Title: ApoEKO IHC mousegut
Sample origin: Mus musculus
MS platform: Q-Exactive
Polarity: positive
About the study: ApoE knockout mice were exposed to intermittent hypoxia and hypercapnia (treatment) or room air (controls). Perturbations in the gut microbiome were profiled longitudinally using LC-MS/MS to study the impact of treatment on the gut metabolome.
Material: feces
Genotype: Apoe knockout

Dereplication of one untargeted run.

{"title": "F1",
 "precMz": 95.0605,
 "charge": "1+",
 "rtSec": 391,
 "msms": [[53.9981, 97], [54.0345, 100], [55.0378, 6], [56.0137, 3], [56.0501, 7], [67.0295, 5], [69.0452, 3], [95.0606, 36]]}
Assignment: Ion formula C5H7N2+; adduct and structure open. Estimated probability 1.00.
Peak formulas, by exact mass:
m/z 54.0345 C3H4N+ (C2H3N lost)
m/z 56.0501 C3H6N+ (C2HN lost)
m/z 67.0295 C3H3N2+ (C2H4 lost)
m/z 95.0606 C5H7N2+ precursor

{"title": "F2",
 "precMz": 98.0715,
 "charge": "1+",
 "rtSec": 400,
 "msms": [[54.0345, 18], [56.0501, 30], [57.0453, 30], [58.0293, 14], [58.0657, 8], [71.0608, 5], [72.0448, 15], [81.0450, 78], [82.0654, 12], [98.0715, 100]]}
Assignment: Ion formula C4H8N3+; adduct and structure open. Estimated probability 1.00.
Peak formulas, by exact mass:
m/z 54.0345 C3H4N+ (CH4N2 lost)
m/z 56.0501 C3H6N+ (CH2N2 lost)
m/z 57.0453 C2H5N2+ (C2H3N lost)
m/z 58.0657 C3H8N+ (CN2 lost)
m/z 71.0608 C3H7N2+ (HCN lost)
m/z 81.0450 C4H5N2+ (NH3 lost)
m/z 98.0715 C4H8N3+ precursor

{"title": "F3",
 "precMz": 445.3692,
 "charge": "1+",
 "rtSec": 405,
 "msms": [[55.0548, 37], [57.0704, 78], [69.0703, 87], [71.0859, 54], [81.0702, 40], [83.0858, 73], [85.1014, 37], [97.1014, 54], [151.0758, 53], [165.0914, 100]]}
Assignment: Ion formula C29H49O3+; adduct and structure open. Estimated probability 0.98.
Peak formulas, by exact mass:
m/z 55.0548 C4H7+
m/z 57.0704 C4H9+
m/z 69.0703 C5H9+
m/z 71.0859 C5H11+
m/z 81.0702 C6H9+
m/z 83.0858 C6H11+
m/z 85.1014 C6H13+
m/z 97.1014 C7H13+
m/z 151.0758 C9H11O2+
m/z 165.0914 C10H13O2+

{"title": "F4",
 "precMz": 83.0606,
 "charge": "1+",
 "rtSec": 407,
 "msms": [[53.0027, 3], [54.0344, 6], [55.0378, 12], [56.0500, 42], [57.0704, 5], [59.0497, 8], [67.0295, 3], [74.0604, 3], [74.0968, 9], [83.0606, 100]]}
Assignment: C4H7N2+; most likely C4H6N2 as [M+H]+. No structure assigned. Estimated probability 0.98.
Peak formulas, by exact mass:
m/z 54.0344 C3H4N+ (CH3N lost)
m/z 56.0500 C3H6N+ (HCN lost)
m/z 67.0295 C3H3N2+ (CH4 lost)
m/z 83.0606 C4H7N2+ precursor
Structure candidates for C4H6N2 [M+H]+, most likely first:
1-Methylimidazole, Cn1ccnc1: 0.36
4-methylimidazole, Cc1cnc[nH]1: 0.07
none of these: 0.57

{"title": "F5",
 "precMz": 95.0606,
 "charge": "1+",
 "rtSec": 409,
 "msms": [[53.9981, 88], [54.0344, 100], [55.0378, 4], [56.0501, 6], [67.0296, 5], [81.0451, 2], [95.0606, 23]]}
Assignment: Ion formula C5H7N2+; adduct and structure open. Estimated probability 1.00.
Peak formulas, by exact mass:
m/z 54.0344 C3H4N+ (C2H3N lost)
m/z 56.0501 C3H6N+ (C2HN lost)
m/z 67.0296 C3H3N2+ (C2H4 lost)
m/z 95.0606 C5H7N2+ precursor

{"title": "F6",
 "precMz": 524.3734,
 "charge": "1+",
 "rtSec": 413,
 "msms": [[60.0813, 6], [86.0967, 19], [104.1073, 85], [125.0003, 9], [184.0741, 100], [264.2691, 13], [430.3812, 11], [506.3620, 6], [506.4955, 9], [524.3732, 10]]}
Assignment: [M+H]+ of LPC 18:0, C26H54NO7P (rule-based lipid annotation).
Peak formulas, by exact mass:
m/z 60.0813 C3H10N+
m/z 86.0967 C5H12N+
m/z 104.1073 C5H14NO+
m/z 125.0003 C2H6O4P+
m/z 184.0741 C5H15NO4P+
m/z 264.2691 C18H34N+
m/z 506.3620 C26H53NO6P+ (H2O lost)
m/z 524.3732 C26H55NO7P+ precursor

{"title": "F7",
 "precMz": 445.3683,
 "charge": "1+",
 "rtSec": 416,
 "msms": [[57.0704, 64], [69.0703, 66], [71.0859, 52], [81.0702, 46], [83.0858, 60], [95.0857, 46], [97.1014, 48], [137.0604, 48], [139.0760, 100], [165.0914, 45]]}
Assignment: Ion formula C29H49O3+; adduct and structure open. Class: Prenol lipids. Estimated probability 0.96.
Peak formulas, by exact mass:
m/z 57.0704 C4H9+
m/z 69.0703 C5H9+
m/z 71.0859 C5H11+
m/z 81.0702 C6H9+
m/z 83.0858 C6H11+
m/z 95.0857 C7H11+
m/z 97.1014 C7H13+
m/z 137.0604 C8H9O2+
m/z 139.0760 C8H11O2+
m/z 165.0914 C10H13O2+

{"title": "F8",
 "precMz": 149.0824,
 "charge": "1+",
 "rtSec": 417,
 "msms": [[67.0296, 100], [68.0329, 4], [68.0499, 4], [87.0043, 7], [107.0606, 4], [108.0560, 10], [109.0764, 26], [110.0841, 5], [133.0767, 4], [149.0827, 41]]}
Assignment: Ion formula C7H9N4+; adduct and structure open. Estimated probability 0.99.
Peak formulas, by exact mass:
m/z 67.0296 C3H3N2+ (C4H6N2 lost)
m/z 68.0499 C4H6N+ (C3H3N3 lost)
m/z 107.0606 C6H7N2+ (CH2N2 lost)
m/z 108.0560 C5H6N3+ (C2H3N lost)
m/z 109.0764 C6H9N2+ (CN2 lost)
m/z 149.0827 C7H9N4+ precursor
Structure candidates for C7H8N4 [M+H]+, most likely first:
(2,6-dimethylpyrimidin-4-yl)cyanamide, Cc1cc(NC#N)nc(C)n1: 0.08
Cc1nc(C)nc(CC#N)n1 (in silico): 0.03
none of these: 0.89

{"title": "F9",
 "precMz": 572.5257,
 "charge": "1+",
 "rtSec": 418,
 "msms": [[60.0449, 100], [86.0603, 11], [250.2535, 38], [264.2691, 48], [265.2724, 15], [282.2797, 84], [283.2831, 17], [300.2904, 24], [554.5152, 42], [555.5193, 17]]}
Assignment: Ion formula C34H70NO5+; adduct and structure open. Class: Sphingolipids. Estimated probability 1.00.
Peak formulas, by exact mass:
m/z 60.0449 C2H6NO+
m/z 86.0603 C4H8NO+
m/z 250.2535 C17H32N+
m/z 264.2691 C18H34N+
m/z 282.2797 C18H36NO+
m/z 300.2904 C18H38NO2+
m/z 554.5152 C34H68NO4+ (H2O lost)

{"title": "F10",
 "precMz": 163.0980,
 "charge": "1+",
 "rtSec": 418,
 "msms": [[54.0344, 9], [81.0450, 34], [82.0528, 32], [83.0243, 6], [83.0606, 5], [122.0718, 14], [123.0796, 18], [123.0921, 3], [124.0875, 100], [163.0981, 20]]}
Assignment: Ion formula C8H11N4+; adduct and structure open. Estimated probability 0.94.
Peak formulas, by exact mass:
m/z 54.0344 C3H4N+ (C5H7N3 lost)
m/z 81.0450 C4H5N2+ (C4H6N2 lost)
m/z 83.0606 C4H7N2+ (C4H4N2 lost)
m/z 122.0718 C6H8N3+ (C2H3N lost)
m/z 123.0796 C6H9N3+•
m/z 124.0875 C6H10N3+ (C2HN lost)
m/z 163.0981 C8H11N4+ precursor

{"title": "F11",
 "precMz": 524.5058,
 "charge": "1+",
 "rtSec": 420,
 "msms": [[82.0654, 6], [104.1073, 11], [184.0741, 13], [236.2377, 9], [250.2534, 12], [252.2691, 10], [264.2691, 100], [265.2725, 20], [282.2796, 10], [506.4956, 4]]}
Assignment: Fragments are those of a ceramide. Mass fits Cer 18:1;O2/15:0, C33H65NO3, as [M+H]+.
Peak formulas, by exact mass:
m/z 82.0654 C5H8N+
m/z 236.2377 C16H30N+
m/z 250.2534 C17H32N+
m/z 252.2691 C17H34N+
m/z 264.2691 C18H34N+
m/z 282.2796 C18H36NO+
m/z 506.4956 C33H64NO2+ (H2O lost)

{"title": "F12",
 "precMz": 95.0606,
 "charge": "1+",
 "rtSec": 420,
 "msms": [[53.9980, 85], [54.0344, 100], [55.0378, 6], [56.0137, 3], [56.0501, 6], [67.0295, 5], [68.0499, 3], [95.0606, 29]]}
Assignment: Ion formula C5H7N2+; adduct and structure open. Estimated probability 1.00.
Peak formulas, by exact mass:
m/z 54.0344 C3H4N+ (C2H3N lost)
m/z 56.0501 C3H6N+ (C2HN lost)
m/z 67.0295 C3H3N2+ (C2H4 lost)
m/z 95.0606 C5H7N2+ precursor

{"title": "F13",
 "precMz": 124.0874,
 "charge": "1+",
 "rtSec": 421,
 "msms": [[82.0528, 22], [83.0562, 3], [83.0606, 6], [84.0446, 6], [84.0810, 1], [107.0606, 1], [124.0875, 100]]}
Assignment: Ion formula C6H10N3+; adduct and structure open. Estimated probability 0.99.
Peak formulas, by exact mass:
m/z 83.0606 C4H7N2+ (C2H3N lost)
m/z 107.0606 C6H7N2+ (NH3 lost)
m/z 124.0875 C6H10N3+ precursor

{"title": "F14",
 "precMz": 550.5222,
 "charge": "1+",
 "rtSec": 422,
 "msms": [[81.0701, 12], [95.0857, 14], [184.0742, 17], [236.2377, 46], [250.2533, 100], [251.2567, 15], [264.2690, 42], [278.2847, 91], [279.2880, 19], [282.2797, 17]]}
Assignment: Cer 35:2;O2, C35H67NO3, [M+H]+; ceramide by its class-specific fragments.
Peak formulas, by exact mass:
m/z 81.0701 C6H9+
m/z 95.0857 C7H11+
m/z 236.2377 C16H30N+
m/z 250.2533 C17H32N+
m/z 264.2690 C18H34N+
m/z 278.2847 C19H36N+
m/z 282.2797 C18H36NO+

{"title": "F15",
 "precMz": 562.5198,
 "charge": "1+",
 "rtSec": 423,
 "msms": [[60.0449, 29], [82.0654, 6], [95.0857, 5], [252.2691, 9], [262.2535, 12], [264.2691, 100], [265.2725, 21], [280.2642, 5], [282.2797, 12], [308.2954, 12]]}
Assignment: Fragments are those of a ceramide. Mass fits Cer 18:1;O2/18:2, C36H67NO3, as [M+H]+.
Peak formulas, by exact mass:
m/z 60.0449 C2H6NO+
m/z 82.0654 C5H8N+
m/z 95.0857 C7H11+
m/z 252.2691 C17H34N+
m/z 262.2535 C18H32N+
m/z 264.2691 C18H34N+
m/z 280.2642 C18H34NO+
m/z 282.2797 C18H36NO+
m/z 308.2954 C20H38NO+

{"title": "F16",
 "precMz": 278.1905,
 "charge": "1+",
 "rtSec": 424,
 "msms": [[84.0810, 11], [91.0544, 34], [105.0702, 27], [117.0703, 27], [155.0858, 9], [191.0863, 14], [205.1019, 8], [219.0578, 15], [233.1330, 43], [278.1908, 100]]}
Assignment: Ion formula C20H24N+; adduct and structure open. Class: Dibenzocycloheptenes. Estimated probability 1.00.
Peak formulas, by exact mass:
m/z 84.0810 C5H10N+ (C15H14 lost)
m/z 91.0544 C7H7+ (C13H17N lost)
m/z 105.0702 C8H9+ (C12H15N lost)
m/z 117.0703 C9H9+ (C11H15N lost)
m/z 155.0858 C12H11+ (C8H13N lost)
m/z 191.0863 C15H11+ (C5H13N lost)
m/z 205.1019 C16H13+ (C4H11N lost)
m/z 233.1330 C18H17+ (C2H7N lost)
m/z 278.1908 C20H24N+ precursor

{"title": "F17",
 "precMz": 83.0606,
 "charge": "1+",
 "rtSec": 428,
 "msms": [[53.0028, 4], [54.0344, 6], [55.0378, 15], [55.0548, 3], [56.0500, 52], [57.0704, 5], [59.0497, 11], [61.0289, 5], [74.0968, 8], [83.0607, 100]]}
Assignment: C4H7N2+; most likely C4H6N2 as [M+H]+. No structure assigned. Estimated probability 0.98.
Peak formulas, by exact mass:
m/z 54.0344 C3H4N+ (CH3N lost)
m/z 56.0500 C3H6N+ (HCN lost)
m/z 83.0607 C4H7N2+ precursor
Structure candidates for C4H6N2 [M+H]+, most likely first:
1-Methylimidazole, Cn1ccnc1: 0.36
4-methylimidazole, Cc1cnc[nH]1: 0.07
none of these: 0.57

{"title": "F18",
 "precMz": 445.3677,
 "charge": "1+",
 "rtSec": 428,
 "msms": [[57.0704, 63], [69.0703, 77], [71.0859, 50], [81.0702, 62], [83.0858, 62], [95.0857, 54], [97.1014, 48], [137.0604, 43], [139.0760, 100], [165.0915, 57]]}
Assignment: Ion formula C29H49O3+; adduct and structure open. Estimated probability 0.98.
Peak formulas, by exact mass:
m/z 57.0704 C4H9+
m/z 69.0703 C5H9+
m/z 71.0859 C5H11+
m/z 81.0702 C6H9+
m/z 83.0858 C6H11+
m/z 95.0857 C7H11+
m/z 97.1014 C7H13+
m/z 137.0604 C8H9O2+
m/z 139.0760 C8H11O2+
m/z 165.0915 C10H13O2+
Structure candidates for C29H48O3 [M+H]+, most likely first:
CC(=CC(=O)c1c(C)c(O)c(C)c(C)c1O)CCCC(C)CCCC(C)CCCC(C)C: 0.06
CC(=CCC1=C(C)C(=O)C2(C)OC2(C)C1=O)CCCC(C)CCCC(C)CCCC(C)C: 0.03
Cc1c(C)c2c(c(C=O)c1O)CCC(C)(CCCC(C)CCCC(C)CCCC(C)C)O2: 0.03
Cc1cc2c(c(C)c1O)C(=O)CC(C)(CCCC(C)CCCC(C)CCCCC(C)C)O2 (in silico): 0.03
none of these: 0.85

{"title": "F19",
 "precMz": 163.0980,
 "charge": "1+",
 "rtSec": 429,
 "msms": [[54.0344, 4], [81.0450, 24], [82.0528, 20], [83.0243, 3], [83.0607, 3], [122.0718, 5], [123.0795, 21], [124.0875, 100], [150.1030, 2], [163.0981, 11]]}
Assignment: Ion formula C8H11N4+; adduct and structure open. Estimated probability 0.94.
Peak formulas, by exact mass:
m/z 81.0450 C4H5N2+ (C4H6N2 lost)
m/z 122.0718 C6H8N3+ (C2H3N lost)
m/z 123.0795 C6H9N3+•
m/z 124.0875 C6H10N3+ (C2HN lost)
m/z 163.0981 C8H11N4+ precursor

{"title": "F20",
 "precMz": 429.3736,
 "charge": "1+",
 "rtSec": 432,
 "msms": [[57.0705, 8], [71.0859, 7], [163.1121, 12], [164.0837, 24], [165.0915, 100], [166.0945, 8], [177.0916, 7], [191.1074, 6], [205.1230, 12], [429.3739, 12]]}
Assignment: Ion formula C29H49O2+; adduct and structure open. Class: Prenol lipids. Estimated probability 0.98.
Peak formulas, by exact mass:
m/z 57.0705 C4H9+
m/z 71.0859 C5H11+
m/z 163.1121 C11H15O+
m/z 164.0837 C10H12O2+•
m/z 165.0915 C10H13O2+
m/z 177.0916 C11H13O2+
m/z 191.1074 C12H15O2+
m/z 205.1230 C13H17O2+
m/z 429.3739 C29H49O2+ precursor
Structure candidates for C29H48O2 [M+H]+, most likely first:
Cc1c(C)c2c(c(C)c1O)CCC(C)(C=CCC(C)CCCC(C)CCCC(C)C)O2: 0.26
none of these: 0.74

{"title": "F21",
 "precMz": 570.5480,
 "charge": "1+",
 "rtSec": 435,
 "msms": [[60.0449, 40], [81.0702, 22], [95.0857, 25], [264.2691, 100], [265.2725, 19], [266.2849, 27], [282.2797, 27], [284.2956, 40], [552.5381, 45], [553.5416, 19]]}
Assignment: C35H72NO4+; most likely C35H71NO4 as [M+H]+. No structure assigned. Class: Sphingolipids. Estimated probability 0.96.
Peak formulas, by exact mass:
m/z 60.0449 C2H6NO+
m/z 81.0702 C6H9+
m/z 95.0857 C7H11+
m/z 264.2691 C18H34N+
m/z 266.2849 C18H36N+
m/z 282.2797 C18H36NO+
m/z 284.2956 C18H38NO+
m/z 552.5381 C35H70NO3+ (H2O lost)

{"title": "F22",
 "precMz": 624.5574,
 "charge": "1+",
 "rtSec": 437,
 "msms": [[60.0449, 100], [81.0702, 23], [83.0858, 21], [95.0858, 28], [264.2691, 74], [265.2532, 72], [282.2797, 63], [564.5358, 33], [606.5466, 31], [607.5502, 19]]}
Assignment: C38H74NO5+; most likely C38H73NO5 as [M+H]+. No structure assigned. Estimated probability 0.92.
Peak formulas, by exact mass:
m/z 60.0449 C2H6NO+
m/z 81.0702 C6H9+
m/z 83.0858 C6H11+
m/z 95.0858 C7H11+
m/z 264.2691 C18H34N+
m/z 265.2532 C18H33O+
m/z 282.2797 C18H36NO+
m/z 564.5358 C36H70NO3+ (C2H4O2 lost)
m/z 606.5466 C38H72NO4+ (H2O lost)

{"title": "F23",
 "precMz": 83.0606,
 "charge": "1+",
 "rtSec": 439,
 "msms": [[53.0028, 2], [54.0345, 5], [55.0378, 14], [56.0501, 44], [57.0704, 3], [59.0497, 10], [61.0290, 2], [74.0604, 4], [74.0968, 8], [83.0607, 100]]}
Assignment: C4H7N2+; most likely C4H6N2 as [M+H]+. No structure assigned. Estimated probability 0.98.
Peak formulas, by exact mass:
m/z 54.0345 C3H4N+ (CH3N lost)
m/z 56.0501 C3H6N+ (HCN lost)
m/z 83.0607 C4H7N2+ precursor
Structure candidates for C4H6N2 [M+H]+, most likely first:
1-Methylimidazole, Cn1ccnc1: 0.18
4-methylimidazole, Cc1cnc[nH]1: 0.07
none of these: 0.75

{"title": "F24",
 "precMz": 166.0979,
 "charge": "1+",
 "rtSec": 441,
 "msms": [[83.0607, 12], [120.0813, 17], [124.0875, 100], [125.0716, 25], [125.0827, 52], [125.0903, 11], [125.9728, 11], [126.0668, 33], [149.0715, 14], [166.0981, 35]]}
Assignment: Ion formula C8H12N3O+; adduct and structure open. Estimated probability 0.96.
Peak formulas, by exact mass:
m/z 83.0607 C4H7N2+ (C4H5NO lost)
m/z 124.0875 C6H10N3+ (C2H2O lost)
m/z 125.0716 C6H9N2O+ (C2H3N lost)
m/z 126.0668 C5H8N3O+ (C3H4 lost)
m/z 149.0715 C8H9N2O+ (NH3 lost)
m/z 166.0981 C8H12N3O+ precursor

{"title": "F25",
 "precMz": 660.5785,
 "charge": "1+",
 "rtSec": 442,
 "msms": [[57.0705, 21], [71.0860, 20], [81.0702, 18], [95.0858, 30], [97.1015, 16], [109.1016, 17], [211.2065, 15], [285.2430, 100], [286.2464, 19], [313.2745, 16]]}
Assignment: C38H78NO7+; most likely C38H74O7 as [M+NH4]+. No structure assigned. Class: Glycerolipids. Estimated probability 0.94.
Peak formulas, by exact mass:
m/z 57.0705 C4H9+
m/z 71.0860 C5H11+
m/z 81.0702 C6H9+
m/z 95.0858 C7H11+
m/z 97.1015 C7H13+
m/z 109.1016 C8H13+
m/z 211.2065 C14H27O+
m/z 285.2430 C17H33O3+
m/z 313.2745 C19H37O3+

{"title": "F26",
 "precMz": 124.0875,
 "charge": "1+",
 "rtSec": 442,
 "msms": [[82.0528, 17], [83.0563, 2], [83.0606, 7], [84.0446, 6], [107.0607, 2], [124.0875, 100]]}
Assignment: Ion formula C6H10N3+; adduct and structure open. Estimated probability 1.00.
Peak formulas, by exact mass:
m/z 83.0606 C4H7N2+ (C2H3N lost)
m/z 107.0607 C6H7N2+ (NH3 lost)
m/z 124.0875 C6H10N3+ precursor

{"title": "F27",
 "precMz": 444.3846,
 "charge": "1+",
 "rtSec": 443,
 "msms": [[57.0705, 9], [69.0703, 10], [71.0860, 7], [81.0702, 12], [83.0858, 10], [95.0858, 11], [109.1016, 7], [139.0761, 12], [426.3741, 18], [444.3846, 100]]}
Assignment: C29H50NO2+; most likely C29H49NO2 as [M+H]+. No structure assigned. Class: Steroids and steroid derivatives. Estimated probability 0.72.
Peak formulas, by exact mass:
m/z 57.0705 C4H9+
m/z 69.0703 C5H9+
m/z 71.0860 C5H11+
m/z 81.0702 C6H9+
m/z 83.0858 C6H11+
m/z 95.0858 C7H11+
m/z 109.1016 C8H13+
m/z 139.0761 C8H11O2+
m/z 426.3741 C29H48NO+ (H2O lost)
m/z 444.3846 C29H50NO2+ precursor

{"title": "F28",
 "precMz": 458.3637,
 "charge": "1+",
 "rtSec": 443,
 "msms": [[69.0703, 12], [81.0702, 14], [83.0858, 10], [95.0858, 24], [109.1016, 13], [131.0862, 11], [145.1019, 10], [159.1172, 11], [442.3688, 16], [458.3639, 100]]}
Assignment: Ion formula C29H48NO3+; adduct and structure open. Estimated probability 0.96.
Peak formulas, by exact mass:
m/z 69.0703 C5H9+
m/z 81.0702 C6H9+
m/z 83.0858 C6H11+
m/z 95.0858 C7H11+
m/z 109.1016 C8H13+
m/z 131.0862 C10H11+
m/z 145.1019 C11H13+
m/z 159.1172 C12H15+
m/z 458.3639 C29H48NO3+ precursor

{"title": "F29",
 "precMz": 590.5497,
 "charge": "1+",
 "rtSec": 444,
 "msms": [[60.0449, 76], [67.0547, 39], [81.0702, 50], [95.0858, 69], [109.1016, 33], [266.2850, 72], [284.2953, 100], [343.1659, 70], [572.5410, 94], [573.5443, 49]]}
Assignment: Lipid: Cer 38:3;O2 (C38H71NO3, [M+H]+). Only the total of carbons and double bonds is known.
Peak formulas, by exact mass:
m/z 60.0449 C2H6NO+
m/z 67.0547 C5H7+
m/z 81.0702 C6H9+
m/z 95.0858 C7H11+
m/z 109.1016 C8H13+
m/z 266.2850 C18H36N+
m/z 284.2953 C18H38NO+
m/z 572.5410 C38H70NO2+ (H2O lost)

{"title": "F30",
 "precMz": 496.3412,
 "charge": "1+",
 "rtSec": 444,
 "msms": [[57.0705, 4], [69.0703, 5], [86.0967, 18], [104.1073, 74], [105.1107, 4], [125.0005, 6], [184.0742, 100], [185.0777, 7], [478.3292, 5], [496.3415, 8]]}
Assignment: Level 3: LPC 16:0 | C24H50NO7P | [M+H]+.
Peak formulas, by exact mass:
m/z 57.0705 C4H9+
m/z 69.0703 C5H9+
m/z 86.0967 C5H12N+
m/z 104.1073 C5H14NO+
m/z 125.0005 C2H6O4P+
m/z 184.0742 C5H15NO4P+
m/z 478.3292 C24H49NO6P+ (H2O lost)
m/z 496.3415 C24H51NO7P+ precursor

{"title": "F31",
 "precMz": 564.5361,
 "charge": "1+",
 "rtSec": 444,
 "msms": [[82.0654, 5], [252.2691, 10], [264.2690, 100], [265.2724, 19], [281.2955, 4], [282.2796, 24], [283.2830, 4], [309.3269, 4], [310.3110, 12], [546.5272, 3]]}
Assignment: Head-group and chain ions give ceramide: Cer 18:1;O2/18:1, C36H69NO3, [M+H]+. Double-bond positions are not determined.
Peak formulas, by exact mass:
m/z 82.0654 C5H8N+
m/z 252.2691 C17H34N+
m/z 264.2690 C18H34N+
m/z 282.2796 C18H36NO+
m/z 310.3110 C20H40NO+

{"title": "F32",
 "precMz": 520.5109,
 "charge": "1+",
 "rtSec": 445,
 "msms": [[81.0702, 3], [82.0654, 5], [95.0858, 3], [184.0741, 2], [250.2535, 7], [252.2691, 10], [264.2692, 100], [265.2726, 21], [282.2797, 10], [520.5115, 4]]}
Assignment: Level 3: Cer 18:1;O2/16:0 | C34H67NO3 | [M+H-H2O]+.
Peak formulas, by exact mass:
m/z 82.0654 C5H8N+
m/z 250.2535 C17H32N+
m/z 252.2691 C17H34N+
m/z 264.2692 C18H34N+
m/z 282.2797 C18H36NO+
m/z 520.5115 C34H66NO2+ precursor

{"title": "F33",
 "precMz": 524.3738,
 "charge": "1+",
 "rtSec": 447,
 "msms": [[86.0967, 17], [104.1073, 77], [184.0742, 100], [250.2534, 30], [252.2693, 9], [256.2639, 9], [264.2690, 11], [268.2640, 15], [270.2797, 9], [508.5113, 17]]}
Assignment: Lipid: LPC 18:0 (C26H54NO7P, [M+H]+).
Peak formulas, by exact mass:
m/z 86.0967 C5H12N+
m/z 104.1073 C5H14NO+
m/z 184.0742 C5H15NO4P+
m/z 250.2534 C17H32N+
m/z 252.2693 C17H34N+
m/z 256.2639 C16H34NO+
m/z 264.2690 C18H34N+
m/z 268.2640 C17H34NO+
m/z 270.2797 C17H36NO+

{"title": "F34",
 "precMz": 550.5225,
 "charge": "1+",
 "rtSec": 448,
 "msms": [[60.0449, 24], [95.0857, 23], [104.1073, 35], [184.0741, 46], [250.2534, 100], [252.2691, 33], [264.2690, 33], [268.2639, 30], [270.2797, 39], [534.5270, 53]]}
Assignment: Level 3: Cer 35:2;O2 | C35H67NO3 | [M+H]+.
Peak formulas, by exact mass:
m/z 60.0449 C2H6NO+
m/z 95.0857 C7H11+
m/z 250.2534 C17H32N+
m/z 252.2691 C17H34N+
m/z 264.2690 C18H34N+
m/z 268.2639 C17H34NO+
m/z 270.2797 C17H36NO+

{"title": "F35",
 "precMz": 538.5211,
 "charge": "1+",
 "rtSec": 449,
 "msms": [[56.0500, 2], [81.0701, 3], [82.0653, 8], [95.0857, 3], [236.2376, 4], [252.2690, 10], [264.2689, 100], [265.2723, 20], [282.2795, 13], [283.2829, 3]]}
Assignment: ceramide; Cer 18:1;O2/16:0; C34H67NO3; [M+H]+.
Peak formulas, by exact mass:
m/z 82.0653 C5H8N+
m/z 236.2376 C16H30N+
m/z 252.2690 C17H34N+
m/z 264.2689 C18H34N+
m/z 282.2795 C18H36NO+

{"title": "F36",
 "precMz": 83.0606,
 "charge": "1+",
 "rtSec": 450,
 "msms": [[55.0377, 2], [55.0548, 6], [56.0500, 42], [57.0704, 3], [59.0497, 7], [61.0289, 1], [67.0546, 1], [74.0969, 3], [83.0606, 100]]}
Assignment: C4H7N2+; most likely C4H6N2 as [M+H]+. No structure assigned. Estimated probability 0.94.
Peak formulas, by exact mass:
m/z 56.0500 C3H6N+ (HCN lost)
m/z 83.0606 C4H7N2+ precursor
Structure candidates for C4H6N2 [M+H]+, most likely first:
Fomepizole, Cc1cn[nH]c1: 0.14
4-methylimidazole, Cc1cnc[nH]1: 0.06
none of these: 0.80

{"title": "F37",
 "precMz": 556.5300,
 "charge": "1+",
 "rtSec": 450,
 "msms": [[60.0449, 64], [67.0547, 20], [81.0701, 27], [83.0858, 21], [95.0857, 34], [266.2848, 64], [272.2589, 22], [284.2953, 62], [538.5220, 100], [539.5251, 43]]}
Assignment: C34H70NO4+; most likely C34H69NO4 as [M+H]+. No structure assigned. Class: Sphingolipids. Estimated probability 0.99.
Peak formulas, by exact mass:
m/z 60.0449 C2H6NO+
m/z 67.0547 C5H7+
m/z 81.0701 C6H9+
m/z 83.0858 C6H11+
m/z 95.0857 C7H11+
m/z 266.2848 C18H36N+
m/z 272.2589 C16H34NO2+
m/z 284.2953 C18H38NO+
m/z 538.5220 C34H68NO3+ (H2O lost)

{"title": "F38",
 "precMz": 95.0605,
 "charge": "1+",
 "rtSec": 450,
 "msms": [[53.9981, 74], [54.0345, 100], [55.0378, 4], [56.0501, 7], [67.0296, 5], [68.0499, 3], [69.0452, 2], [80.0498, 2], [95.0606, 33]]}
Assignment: Ion formula C5H7N2+; adduct and structure open. Estimated probability 1.00.
Peak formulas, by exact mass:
m/z 54.0345 C3H4N+ (C2H3N lost)
m/z 56.0501 C3H6N+ (C2HN lost)
m/z 67.0296 C3H3N2+ (C2H4 lost)
m/z 95.0606 C5H7N2+ precursor
